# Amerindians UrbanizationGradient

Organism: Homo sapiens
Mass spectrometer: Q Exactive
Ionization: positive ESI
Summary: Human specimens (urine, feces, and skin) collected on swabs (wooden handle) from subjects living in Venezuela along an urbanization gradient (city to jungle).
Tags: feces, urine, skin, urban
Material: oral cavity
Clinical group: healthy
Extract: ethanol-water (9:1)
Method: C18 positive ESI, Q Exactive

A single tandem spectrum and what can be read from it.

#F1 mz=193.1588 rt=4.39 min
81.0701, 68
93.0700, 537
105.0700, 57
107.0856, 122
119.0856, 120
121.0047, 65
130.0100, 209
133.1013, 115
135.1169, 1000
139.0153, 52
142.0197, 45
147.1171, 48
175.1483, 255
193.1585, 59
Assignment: Ion formula C13H21O+; adduct and structure open. Estimated probability 1.00.
Annotated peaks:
  81.0701 C6H9+
  93.0700 C7H9+
  105.0700 C8H9+
  107.0856 C8H11+
  119.0856 C9H11+
  175.1483 C13H19+
  193.1585 C13H21O+ (precursor)
